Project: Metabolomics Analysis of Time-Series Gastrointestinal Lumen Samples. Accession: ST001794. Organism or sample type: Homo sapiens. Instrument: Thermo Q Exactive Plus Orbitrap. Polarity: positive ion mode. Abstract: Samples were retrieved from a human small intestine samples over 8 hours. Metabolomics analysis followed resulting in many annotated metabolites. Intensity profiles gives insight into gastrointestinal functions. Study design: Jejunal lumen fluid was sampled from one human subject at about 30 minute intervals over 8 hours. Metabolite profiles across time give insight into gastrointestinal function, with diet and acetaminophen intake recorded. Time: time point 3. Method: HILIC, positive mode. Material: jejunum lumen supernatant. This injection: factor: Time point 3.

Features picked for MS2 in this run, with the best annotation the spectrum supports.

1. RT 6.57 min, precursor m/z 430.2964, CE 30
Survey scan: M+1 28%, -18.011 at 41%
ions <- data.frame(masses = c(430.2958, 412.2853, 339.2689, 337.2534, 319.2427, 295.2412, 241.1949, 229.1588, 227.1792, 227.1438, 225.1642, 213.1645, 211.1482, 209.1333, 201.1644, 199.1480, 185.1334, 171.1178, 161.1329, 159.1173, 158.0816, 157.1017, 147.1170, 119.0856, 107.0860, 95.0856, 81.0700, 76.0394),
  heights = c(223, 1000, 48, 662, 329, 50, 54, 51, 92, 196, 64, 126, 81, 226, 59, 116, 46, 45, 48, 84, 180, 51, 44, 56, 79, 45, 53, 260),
  annotation = c("C26H40NO4+ (precursor)", "C26H38NO3+", "C24H35O+", "C24H33O+", "C24H31+", NA, "C18H25+", "C16H21O+", "C17H23+", "C16H19O+", "C17H21+", "C16H21+", "C16H19+", "C16H17+", "C15H21+", "C15H19+", "C14H17+", "C13H15+", "C12H17+", "C12H15+", "C7H12NO3+", "C12H13+", "C11H15+", "C9H11+", "C8H11+", "C7H11+", "C6H9+", "C2H6NO2+"))
-> Ion formula C26H40NO4+; adduct and structure open.

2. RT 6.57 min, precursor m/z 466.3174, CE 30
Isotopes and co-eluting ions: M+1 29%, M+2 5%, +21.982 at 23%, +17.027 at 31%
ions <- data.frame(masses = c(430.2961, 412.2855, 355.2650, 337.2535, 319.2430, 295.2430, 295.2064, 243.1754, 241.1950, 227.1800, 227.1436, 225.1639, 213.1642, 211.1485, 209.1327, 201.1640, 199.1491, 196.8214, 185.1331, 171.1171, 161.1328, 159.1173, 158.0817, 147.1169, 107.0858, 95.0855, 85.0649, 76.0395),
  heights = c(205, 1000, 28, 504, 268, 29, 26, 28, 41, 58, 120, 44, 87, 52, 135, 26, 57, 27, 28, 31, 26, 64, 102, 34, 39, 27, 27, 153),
  annotation = c("C26H40NO4+", "C26H38NO3+", NA, "C24H33O+", "C24H31+", NA, NA, "C17H23O+", "C18H25+", "C17H23+", "C16H19O+", "C17H21+", "C16H21+", "C16H19+", "C16H17+", "C15H21+", "C15H19+", NA, "C14H17+", "C13H15+", "C12H17+", "C12H15+", "C7H12NO3+ from *C(C)CCC(=O)NCC(=O)O", "C11H15+", "C8H11+", "C7H11+", "C5H9O+", "C2H6NO2+"))
-> glycocholic acid, C26H43NO6, [M+H]+, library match (level 2). SMILES CC(CCC(=O)NCC(=O)O)C1CCC2C3C(O)CC4CC(O)CCC4(C)C3CC(O)C12C

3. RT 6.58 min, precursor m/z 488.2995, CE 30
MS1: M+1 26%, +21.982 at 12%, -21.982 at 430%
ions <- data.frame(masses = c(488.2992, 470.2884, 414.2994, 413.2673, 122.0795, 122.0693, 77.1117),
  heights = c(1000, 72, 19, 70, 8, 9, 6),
  annotation = c("C26H43NNaO6+ (precursor)", "C26H41NNaO5+", "C24H41NNaO3+", "C24H38NaO4+", NA, NA, NA))
-> [M+Na]+ of C26H43NO6: glycocholic acid, CC(CCC(=O)NCC(=O)O)C1CCC2C3C(O)CC4CC(O)CCC4(C)C3CC(O)C12C, or an isomer much like it.
Structure candidates for C26H43NO6 [M+Na]+, most likely first: glycocholic acid, CC(CCC(=O)NCC(=O)O)C1CCC2C3C(O)CC4CC(O)CCC4(C)C3CC(O)C12C: 36%; glycohyocholic acid, CC(CCC(=O)NCC(=O)O)C1CCC2C3C(O)C(O)C4CC(O)CCC4(C)C3CCC12C: 8%; CC(CCC(=O)NCC(=O)O)C1CCC2C3CC(O)C4CC(O)CCC4(C)C3CC(O)C12C: 7%; CC(CCC(=O)NCC(=O)O)C1CCC2C3(O)CCC4CC(O)CCC4(C)C3CC(O)C12C: 5%; other: 44%

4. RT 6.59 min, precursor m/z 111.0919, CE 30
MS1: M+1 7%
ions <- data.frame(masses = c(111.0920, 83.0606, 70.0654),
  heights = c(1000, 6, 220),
  annotation = c("C6H11N2+ (precursor)", NA, "C4H8N+"))
-> Ion formula C6H11N2+; adduct and structure open.

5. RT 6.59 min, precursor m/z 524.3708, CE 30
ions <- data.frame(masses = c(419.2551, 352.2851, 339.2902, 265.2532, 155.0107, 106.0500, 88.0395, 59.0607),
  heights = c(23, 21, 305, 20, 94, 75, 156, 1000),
  annotation = c(NA, NA, "C21H39O3+", NA, NA, "C3H8NO3+", "C3H6NO2+", "C2H7N2+"))
-> Ion formula C28H50N3O6+; adduct and structure open. This ion alone may not settle the call.

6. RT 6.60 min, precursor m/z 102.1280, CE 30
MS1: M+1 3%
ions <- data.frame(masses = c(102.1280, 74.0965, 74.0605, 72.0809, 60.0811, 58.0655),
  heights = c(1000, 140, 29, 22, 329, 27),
  annotation = c("C6H16N+ (precursor)", "C4H12N+", NA, "C4H10N+", "C3H10N+", "C3H8N+"))
-> Ion formula C6H16N+; adduct and structure open. Likely class: Organonitrogen compounds.

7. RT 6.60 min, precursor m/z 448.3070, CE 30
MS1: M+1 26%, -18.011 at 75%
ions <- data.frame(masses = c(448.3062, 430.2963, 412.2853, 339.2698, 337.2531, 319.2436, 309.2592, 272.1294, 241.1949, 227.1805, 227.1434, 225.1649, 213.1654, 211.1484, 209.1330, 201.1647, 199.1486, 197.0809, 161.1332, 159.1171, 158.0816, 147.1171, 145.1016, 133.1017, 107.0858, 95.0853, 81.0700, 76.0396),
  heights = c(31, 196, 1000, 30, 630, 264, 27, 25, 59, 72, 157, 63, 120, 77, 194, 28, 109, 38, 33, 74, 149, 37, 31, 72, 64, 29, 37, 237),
  annotation = c("C26H42NO5+ (precursor)", "C26H40NO4+", "C26H38NO3+", NA, "C24H33O+", "C24H31+", NA, NA, "C18H25+", "C17H23+", "C16H19O+", "C17H21+", NA, "C16H19+", "C16H17+", NA, "C15H19+", NA, NA, "C12H15+", "C7H12NO3+", NA, NA, "C10H13+", "C8H11+", NA, NA, "C2H6NO2+"))
-> Ion formula C26H42NO5+; adduct and structure open.

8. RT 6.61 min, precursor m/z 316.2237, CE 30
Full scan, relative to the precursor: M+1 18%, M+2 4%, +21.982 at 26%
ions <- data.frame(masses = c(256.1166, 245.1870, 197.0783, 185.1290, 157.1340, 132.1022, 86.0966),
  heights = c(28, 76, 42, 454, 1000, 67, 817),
  annotation = c(NA, "C12H25N2O3+", NA, "C9H17N2O2+", "C8H17N2O+", "C6H14NO2+", "C5H12N+"))
-> C15H30N3O4+; most likely C15H29N3O4 as [M+H]+. No structure assigned.
Structure candidates for C15H29N3O4 [M+H]+, most likely first: Ala-Ile-Ile, CCC(C)C(NC(=O)C(NC(=O)C(C)N)C(C)CC)C(=O)O: 8%; Ala-Ile-Leu, CCC(C)C(NC(=O)C(C)N)C(=O)NC(CC(C)C)C(=O)O: 6%; Ala-Leu-Ile, CCC(C)C(NC(=O)C(CC(C)C)NC(=O)C(C)N)C(=O)O: 5%; Ala-Leu-Leu, CC(C)CC(NC(=O)C(CC(C)C)NC(=O)C(C)N)C(=O)O: 3%; other: 78%
